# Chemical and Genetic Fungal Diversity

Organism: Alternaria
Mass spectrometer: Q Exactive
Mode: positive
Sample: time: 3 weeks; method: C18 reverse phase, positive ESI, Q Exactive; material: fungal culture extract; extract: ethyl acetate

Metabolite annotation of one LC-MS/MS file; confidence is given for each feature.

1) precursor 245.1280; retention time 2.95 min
(70.0651,33) [C4H8N+]
(120.0806,20) [C8H10N+]
(121.0646,26) [C8H9O+]
(125.0707,99) [C6H9N2O+]
(154.0734,7)
(156.0805,5) [C11H10N+ (loss of C3H7NO2)]
(168.0805,4)
(172.1116,3)
(186.0911,5) [C12H12NO+ (loss of C2H5NO)]
(198.0913,3)
(217.1331,8) [C13H17N2O+ (loss of CO)]
(227.1175,4) [C14H15N2O+ (loss of H2O)]
(228.1015,3)
(245.1281,100) [precursor]
Annotation: Composition C14H17N2O2+; not identified further. Estimated probability 1.00.

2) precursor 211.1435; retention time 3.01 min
(57.0694,16) [C4H9+]
(70.0644,12) [C4H8N+]
(86.0963,19) [C5H12N+]
(98.0599,5) [C5H8NO+]
(125.0958,5) [C8H13O+ (loss of C3H6N2O)]
(137.0598,4) [C8H9O2+ (loss of C3H10N2)]
(137.1071,9) [C8H13N2+ (loss of C3H6O2)]
(152.1067,6) [C9H14NO+ (loss of C2H5NO)]
(165.1019,100) [C9H13N2O+ (loss of C2H6O)]
(166.1053,5)
(167.1063,23)
(170.0808,8)
(183.1490,4) [C10H19N2O+ (loss of CO)]
(211.1434,58) [precursor]
Annotation: C11H19N2O2+; most likely C11H18N2O2 as [M+H]+. No structure assigned. Estimated probability 0.98.
Possible structures for C11H18N2O2 [M+H]+ (probability): Cyclo(proline-leucine), CC(C)CC1NC(=O)C2CCCN2C1=O, p=0.46; other, p=0.54

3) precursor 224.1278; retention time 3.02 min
(110.0598,31) [C6H8NO+]
(111.0677,12)
(112.0755,100) [C6H10NO+]
(113.0594,27) [C6H9O2+]
(125.0707,15)
(137.0959,50) [C9H13O+ (loss of C3H5NO2)]
(149.1070,35)
(178.1224,17) [C11H16NO+ (loss of CH2O2)]
(179.1174,36)
(182.1172,61) [C10H16NO2+ (loss of C2H2O)]
(205.1332,74)
(206.1167,19) [C12H16NO2+ (loss of H2O)]
(206.1362,18)
(224.1272,96) [precursor]
Annotation: Composition C12H18NO3+; not identified further. Estimated probability 1.00.

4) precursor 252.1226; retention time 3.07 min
(85.0282,25) [C4H5O2+]
(105.0696,59) [C8H9+]
(122.0961,100) [C8H12N+]
(123.0995,4)
(140.1067,4) [C8H14NO+]
(188.1066,8) [C12H14NO+ (loss of CH2O2 + H2O)]
(206.1171,87) [C12H16NO2+ (loss of CH2O2)]
(207.0651,3)
(207.1208,6)
(210.1118,5) [C11H16NO3+ (loss of C2H2O)]
(211.1437,4)
(234.1119,7) [C13H16NO3+ (loss of H2O)]
(235.1798,8)
(252.1226,33) [precursor]
Annotation: C13H18NO4+; most likely C13H17NO4 as [M+H]+. No structure assigned. Estimated probability 0.97.
Possible structures for C13H17NO4 [M+H]+ (probability): O=C(CCC(O)C(=O)O)NCCc1ccccc1 (in silico), p=0.15; other, p=0.85

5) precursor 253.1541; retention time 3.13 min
(105.0697,7) [C8H9+]
(122.0961,10) [C8H12N+]
(165.0905,4)
(189.1382,5) [C12H17N2+ (loss of CH2O2 + H2O)]
(191.1189,3)
(206.1172,8) [C12H16NO2+ (loss of CH5NO)]
(208.1329,9) [C12H18NO2+ (loss of CH3NO)]
(211.1441,3)
(212.1279,3)
(234.1483,7)
(235.1436,100) [C13H19N2O2+ (loss of H2O)]
(236.1270,4) [C13H18NO3+ (loss of NH3)]
(236.1469,6)
(253.1543,87) [precursor]
Annotation: Composition C13H21N2O3+; not identified further. Estimated probability 0.97.

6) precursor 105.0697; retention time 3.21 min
(53.0388,3) [C4H5+ (loss of C4H4)]
(77.0384,1) [C6H5+ (loss of C2H4)]
(79.0541,22) [C6H7+ (loss of C2H2)]
(80.0574,1)
(95.0489,7)
(103.0540,16)
(105.0697,100) [precursor]
Annotation: Composition C8H9+; not identified further. Possibly formed in the source. Estimated probability 1.00.

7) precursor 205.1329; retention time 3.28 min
(105.0696,99) [C8H9+]
(106.0729,7)
(122.0960,100) [C8H12N+ (loss of C4H5NO)]
(123.0995,6)
(164.1065,73) [C10H14NO+ (loss of C2H3N)]
(165.1099,5)
(188.1064,2)
(205.1331,3) [precursor]
Annotation: Composition C12H17N2O+; not identified further. Estimated probability 1.00.

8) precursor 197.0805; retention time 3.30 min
(81.0697,26) [C6H9+]
(109.0646,29) [C7H9O+ (loss of C3H4O3)]
(125.0231,14) [C6H5O3+ (loss of C4H8O)]
(125.0595,9) [C7H9O2+ (loss of C3H4O2)]
(133.0645,9) [C9H9O+ (loss of CH2O2 + H2O)]
(137.0594,73) [C8H9O2+ (loss of C2H4O2)]
(139.0387,10) [C7H7O3+ (loss of C3H6O)]
(139.0750,6) [C8H11O2+ (loss of C2H2O2)]
(142.0496,10)
(151.0750,9) [C9H11O2+ (loss of CH2O2)]
(153.0905,25) [C9H13O2+ (loss of CO2)]
(180.1013,8)
(181.0855,13)
(197.0804,100) [precursor]
Annotation: C10H13O4+; most likely C10H12O4 as [M+H]+. No structure assigned. Estimated probability 0.92.

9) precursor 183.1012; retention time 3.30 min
(55.0544,8) [C4H7+]
(73.0647,2) [C4H9O+]
(83.0490,5) [C5H7O+]
(93.0333,4) [C6H5O+ (loss of C4H10O2)]
(93.0697,1) [C7H9+ (loss of C3H6O3)]
(105.0697,4) [C8H9+ (loss of C2H6O3)]
(111.0438,26) [C6H7O2+ (loss of C4H8O)]
(113.9634,2)
(119.0853,4) [C9H11+ (loss of CH2O2 + H2O)]
(123.0438,9) [C7H7O2+ (loss of C3H8O)]
(147.0802,3) [C10H11O+ (loss of 2 H2O)]
(165.0907,24) [C10H13O2+ (loss of H2O)]
(166.0942,1)
(183.1012,100) [precursor]
Annotation: Composition C10H15O3+; not identified further. Estimated probability 1.00.

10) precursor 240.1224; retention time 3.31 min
(122.0962,12) [C8H12N+]
(148.1117,16) [C10H14N+ (loss of C2H4O4)]
(152.1067,11) [C9H14NO+ (loss of C3H4O3)]
(153.0544,38) [C8H9O3+ (loss of C4H9NO)]
(153.0906,31) [C9H13O2+ (loss of C3H5NO2)]
(163.0723,32)
(180.1013,30) [C10H14NO2+ (loss of C2H4O2)]
(181.0856,27) [C10H13O3+ (loss of C2H5NO)]
(190.1223,20)
(198.0941,20)
(198.1117,100) [C10H16NO3+ (loss of C2H2O)]
(199.1153,15)
(222.0934,15)
(240.1226,10) [precursor]
Annotation: Composition C12H18NO4+; not identified further. Estimated probability 0.95.

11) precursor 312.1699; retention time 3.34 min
(84.0442,1) [C4H6NO+]
(110.0598,17) [C6H8NO+]
(144.0805,16) [C10H10N+]
(159.0913,3) [C10H11N2+]
(166.1221,1) [C10H16NO+]
(186.0911,1) [C12H12NO+]
(201.1019,17) [C12H13N2O+]
(202.1049,1)
(203.1175,13) [C12H15N2O+]
(204.1207,1)
(267.1483,2) [C17H19N2O+ (loss of CH3NO)]
(282.1225,1) [C16H16N3O2+ (loss of C2H6)]
(295.1429,1) [C18H19N2O2+ (loss of NH3)]
(312.1699,100) [precursor]
Annotation: Composition C18H22N3O2+; not identified further. Estimated probability 0.99.

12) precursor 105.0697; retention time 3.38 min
(53.0388,2) [C4H5+ (loss of C4H4)]
(77.0384,1)
(79.0541,19) [C6H7+ (loss of C2H2)]
(80.0575,1)
(95.0489,5)
(103.0540,15)
(105.0697,100) [precursor]
Annotation: Composition C8H9+; not identified further. Possibly formed in the source. Estimated probability 1.00.

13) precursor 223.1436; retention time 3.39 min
(105.0697,4) [C8H9+]
(112.0754,15) [C6H10NO+]
(121.0645,4) [C8H9O+]
(125.0707,13) [C6H9N2O+ (loss of C6H10O)]
(137.0959,19) [C9H13O+ (loss of C3H6N2O)]
(163.1226,13) [C10H15N2+ (loss of C2H4O2)]
(175.1226,11) [C11H15N2+ (loss of CH4O2)]
(177.1383,11) [C11H17N2+ (loss of CH2O2)]
(182.1171,16) [C10H16NO2+ (loss of C2H3N)]
(183.0801,6)
(183.1010,8)
(205.0986,9)
(205.1331,25) [C12H17N2O+ (loss of H2O)]
(223.1436,100) [precursor]
Annotation: Composition C12H19N2O2+; not identified further. Estimated probability 0.96.

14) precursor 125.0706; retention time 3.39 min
(79.0540,3)
(80.0494,2) [C5H6N+ (loss of CH3NO)]
(81.0697,2)
(82.0650,2) [C5H8N+ (loss of HNCO)]
(83.0490,2) [C5H7O+ (loss of CH2N2)]
(84.0442,30) [C4H6NO+ (loss of C2H3N)]
(84.9595,6)
(96.0442,3) [C5H6NO+ (loss of CH3N)]
(96.0805,2)
(97.0282,3)
(97.0646,2)
(107.0489,2)
(107.0763,9)
(125.0706,100) [precursor]
Annotation: Composition C6H9N2O+; not identified further. Estimated probability 1.00.

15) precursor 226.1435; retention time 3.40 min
(98.0962,5) [C6H12N+]
(110.0598,13) [C6H8NO+]
(112.0755,5) [C6H10NO+]
(122.0961,5) [C8H12N+]
(138.1275,9) [C9H16N+ (loss of C3H4O3)]
(140.1067,82) [C8H14NO+ (loss of C4H6O2)]
(156.1379,7) [C9H18NO+ (loss of C3H2O2)]
(163.0723,7)
(165.0904,7) [C10H13O2+ (loss of C2H7NO)]
(180.1378,8) [C11H18NO+ (loss of CH2O2)]
(207.1491,18)
(208.1328,100) [C12H18NO2+ (loss of H2O)]
(209.1362,7)
(226.1432,39) [precursor]
Annotation: Composition C12H20NO3+; not identified further. Estimated probability 1.00.

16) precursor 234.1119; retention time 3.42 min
(97.0646,4) [C6H9O+]
(123.0676,4)
(174.0909,11) [C11H12NO+ (loss of C2H4O2)]
(175.0749,3)
(176.1066,6) [C11H14NO+ (loss of C2H2O2)]
(188.1066,7) [C12H14NO+ (loss of CH2O2)]
(189.0904,4)
(191.0698,34) [C11H11O3+ (loss of C2H5N)]
(202.0858,34) [C12H12NO2+ (loss of CH4O)]
(204.1014,32) [C12H14NO2+ (loss of CH2O)]
(216.1014,100) [C13H14NO2+ (loss of H2O)]
(217.0853,11) [C13H13O3+ (loss of NH3)]
(217.1043,7)
(234.1119,76) [precursor]
Annotation: Composition C13H16NO3+; not identified further. Estimated probability 1.00.

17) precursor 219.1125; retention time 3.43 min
(70.0651,5) [C4H8N+]
(105.0697,100) [C8H9+]
(106.0730,12)
(110.0598,8) [C6H8NO+]
(111.0438,7) [C6H7O2+]
(112.0754,10) [C6H10NO+]
(121.0645,7) [C8H9O+ (loss of C4H6N2O)]
(161.1070,13) [C10H13N2+ (loss of C2H2O2)]
(162.0909,10) [C10H12NO+ (loss of C2H3NO)]
(163.0858,5) [C9H11N2O+ (loss of C3H4O)]
(179.1175,33)
(202.1586,11)
(203.1175,27)
(204.1016,8)
Annotation: C12H15N2O2+; most likely C12H14N2O2 as [M+H]+. No structure assigned. Estimated probability 0.72.

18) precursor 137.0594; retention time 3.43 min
(67.0542,2) [C5H7+ (loss of C3H2O2)]
(81.0698,3) [C6H9+ (loss of C2O2)]
(91.0540,12) [C7H7+ (loss of CH2O2)]
(94.0411,2) [C6H6O+•]
(96.0805,2)
(109.0282,7) [C6H5O2+ (loss of C2H4)]
(109.0646,2) [C7H9O+ (loss of CO)]
(110.0599,2)
(118.0649,2)
(119.0489,2) [C8H7O+ (loss of H2O)]
(120.0442,4)
(122.0360,11) [C7H6O2+•]
(127.0387,8)
(137.0594,100) [precursor]
Annotation: Composition C8H9O2+; not identified further. Estimated probability 1.00.

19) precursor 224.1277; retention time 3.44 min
(110.0598,23) [C6H8NO+]
(112.0754,94) [C6H10NO+]
(113.0594,22) [C6H9O2+]
(125.0706,24)
(137.0958,100) [C9H13O+ (loss of C3H5NO2)]
(148.1116,16) [C10H14N+ (loss of C2H4O3)]
(163.0724,20)
(182.1171,94) [C10H16NO2+ (loss of C2H2O)]
(183.0802,16)
(183.1012,23) [C10H15O3+ (loss of C2H3N)]
(195.1488,19)
(205.1333,16)
(206.1171,16) [C12H16NO2+ (loss of H2O)]
(224.1279,88) [precursor]
Annotation: Composition C12H18NO3+; not identified further. Estimated probability 1.00.

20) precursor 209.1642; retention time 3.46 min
(149.1068,5) [C9H13N2+ (loss of C3H8O)]
(152.1304,2)
(163.1225,1)
(165.0919,1)
(165.1382,55) [C10H17N2+ (loss of C2H4O)]
(166.1420,3)
(181.1327,1)
(191.1538,35) [C12H19N2+ (loss of H2O)]
(192.1572,2)
(209.1642,100) [precursor]
Annotation: C12H21N2O+; most likely C12H20N2O as [M+H]+. No structure assigned. Estimated probability 0.92.

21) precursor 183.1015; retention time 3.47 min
(55.0544,6) [C4H7+]
(83.0489,4) [C5H7O+]
(93.0333,3) [C6H5O+ (loss of C4H10O2)]
(97.0646,4) [C6H9O+ (loss of C4H6O2)]
(98.9839,13)
(111.0438,20) [C6H7O2+ (loss of C4H8O)]
(114.0911,9)
(119.0853,4) [C9H11+ (loss of CH2O2 + H2O)]
(123.0437,12) [C7H7O2+ (loss of C3H8O)]
(127.0152,7)
(139.0463,17)
(147.0801,3) [C10H11O+ (loss of 2 H2O)]
(165.0906,18) [C10H13O2+ (loss of H2O)]
(183.1012,100) [precursor]
Annotation: Composition C10H15O3+; not identified further. Estimated probability 1.00.

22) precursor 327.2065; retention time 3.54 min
(105.0697,46) [C8H9+]
(121.0646,24) [C8H9O+]
(122.0679,16)
(122.0962,62) [C8H12N+]
(164.1067,95) [C10H14NO+]
(189.1383,46) [C12H17N2+]
(190.1222,15) [C12H16NO+]
(191.1539,60) [C12H19N2+]
(192.1573,11)
(205.1332,19) [C12H17N2O+]
(206.1366,28)
(266.1773,100) [C18H22N2+•]
(309.1955,29) [C20H25N2O+ (loss of H2O)]
(327.2044,58) [precursor]
Annotation: Composition C20H27N2O2+; not identified further. Estimated probability 0.94.

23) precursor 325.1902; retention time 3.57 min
(93.0697,2)
(121.0646,37) [C8H9O+]
(122.0678,1)
(136.1118,4) [C9H14N+]
(205.1332,49) [C12H17N2O+]
(206.1365,3)
(325.1902,100) [precursor]
Annotation: Composition C20H25N2O2+; not identified further. Estimated probability 1.00.

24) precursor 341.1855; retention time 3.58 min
(105.0697,4) [C8H9+]
(110.0598,3) [C6H8NO+]
(112.0755,55) [C6H10NO+]
(134.0598,5) [C8H8NO+]
(188.1067,4) [C12H14NO+]
(198.0521,3)
(208.1329,4) [C12H18NO2+]
(212.1067,7) [C14H14NO+]
(214.1225,4) [C14H16NO+]
(230.1172,32) [C14H16NO2+]
(231.1209,3)
(232.1328,4) [C14H18NO2+]
(271.0258,2)
(341.1853,100) [precursor]
Annotation: Best ion formula, uncertain: C20H25N2O3+. Estimated probability 0.67.

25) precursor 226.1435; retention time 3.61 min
(86.0963,10) [C5H12N+]
(110.0599,10) [C6H8NO+]
(112.0755,100) [C6H10NO+]
(113.0788,11)
(138.1275,10) [C9H16N+ (loss of C3H4O3)]
(140.1067,13) [C8H14NO+ (loss of C4H6O2)]
(167.0700,6) [C9H11O3+ (loss of C3H9N)]
(180.1379,19) [C11H18NO+ (loss of CH2O2)]
(184.1327,6) [C10H18NO2+ (loss of C2H2O)]
(197.1645,17)
(207.1490,18)
(208.1329,73) [C12H18NO2+ (loss of H2O)]
(209.1364,6)
(226.1434,30) [precursor]
Annotation: Composition C12H20NO3+; not identified further. Estimated probability 1.00.

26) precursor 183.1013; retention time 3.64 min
(57.0701,3) [C4H9+]
(67.0542,5) [C5H7+]
(72.0807,11)
(81.0334,2) [C5H5O+]
(93.0698,3) [C7H9+ (loss of C3H6O3)]
(95.0490,6) [C6H7O+ (loss of C4H8O2)]
(95.0854,3) [C7H11+ (loss of C3H4O3)]
(100.0756,6)
(109.1011,2) [C8H13+ (loss of C2H2O3)]
(111.0439,3) [C6H7O2+ (loss of C4H8O)]
(123.0438,13) [C7H7O2+ (loss of C3H8O)]
(140.1068,2)
(165.0907,2) [C10H13O2+ (loss of H2O)]
(183.1013,100) [precursor]
Annotation: Composition C10H15O3+; not identified further. Estimated probability 0.98.

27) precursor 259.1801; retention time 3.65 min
(128.1067,19) [C7H14NO+]
(132.0806,3)
(144.0805,100) [C10H10N+]
(145.0840,5)
(200.1067,2)
(241.1333,4)
(259.1800,14) [precursor]
Annotation: C16H23N2O+; most likely C16H22N2O as [M+H]+. No structure assigned. Estimated probability 0.95.

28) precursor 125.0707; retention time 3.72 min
(55.0545,1)
(69.0698,1)
(79.0541,1)
(81.0699,1)
(82.0652,1)
(83.0491,1)
(84.0443,30) [C4H6NO+ (loss of C2H3N)]
(84.9595,2)
(85.0476,1)
(96.0443,1) [C5H6NO+ (loss of CH3N)]
(97.0285,1)
(97.0647,1)
(107.0764,1)
(125.0707,100) [precursor]
Annotation: Composition C6H9N2O+; not identified further. Estimated probability 0.99.

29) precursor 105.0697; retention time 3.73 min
(53.0389,2) [C4H5+ (loss of C4H4)]
(77.0384,1)
(79.0541,18) [C6H7+ (loss of C2H2)]
(80.0574,1)
(95.0490,5)
(103.0541,14)
(105.0697,100) [precursor]
Annotation: Composition C8H9+; not identified further. Estimated probability 1.00.

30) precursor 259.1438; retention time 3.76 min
(95.0489,4)
(105.0697,8) [C8H9+]
(112.0754,100) [C6H10NO+]
(113.0787,3)
(120.0805,18) [C8H10N+]
(144.0805,3)
(172.1116,4) [C12H14N+ (loss of C3H5NO2)]
(173.1068,6) [C11H13N2+ (loss of C4H6O2)]
(196.1118,8) [C14H14N+ (loss of CH5NO2)]
(214.1221,21) [C14H16NO+ (loss of CH3NO)]
(231.1487,15) [C14H19N2O+ (loss of CO)]
(240.1378,5)
(241.1330,6) [C15H17N2O+ (loss of H2O)]
(259.1435,71) [precursor]
Annotation: Composition C15H19N2O2+; not identified further. Estimated probability 1.00.

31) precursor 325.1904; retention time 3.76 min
(105.0697,28) [C8H9+]
(122.0598,17) [C7H8NO+]
(123.0631,2)
(144.0805,7) [C10H10N+]
(148.1117,8) [C10H14N+]
(156.0804,2) [C11H10N+]
(166.1222,3) [C10H16NO+]
(173.1072,2) [C11H13N2+]
(189.1383,6) [C12H17N2+]
(203.1175,10) [C12H15N2O+]
(205.1333,5) [C12H17N2O+]
(210.1483,2) [C12H20NO2+]
(215.1175,3) [C13H15N2O+]
(325.1897,100) [precursor]
Annotation: Composition C20H25N2O2+; not identified further. Estimated probability 1.00.

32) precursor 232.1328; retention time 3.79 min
(105.0697,27) [C8H9+]
(106.0730,2)
(130.0649,3)
(186.1273,8) [C13H16N+ (loss of CH2O2)]
(199.0987,30) [C13H13NO+•]
(200.1022,2)
(214.1221,100) [C14H16NO+ (loss of H2O)]
(215.1255,9)
(232.1325,9) [precursor]
Annotation: Composition C14H18NO2+; not identified further. Estimated probability 0.99.

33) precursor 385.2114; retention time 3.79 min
(105.0697,16) [C8H9+]
(110.0599,7) [C6H8NO+]
(121.0646,6) [C8H9O+]
(136.0755,14) [C8H10NO+]
(154.0860,17) [C8H12NO2+]
(214.1222,100) [C14H16NO+]
(215.1261,8)
(232.1328,39) [C14H18NO2+]
(235.0894,34)
(240.1379,33) [C16H18NO+]
(258.1484,35) [C16H20NO2+]
(261.1068,14)
(337.1588,16)
(385.2128,12) [precursor]
Annotation: Composition C22H29N2O4+; not identified further. Estimated probability 0.99.
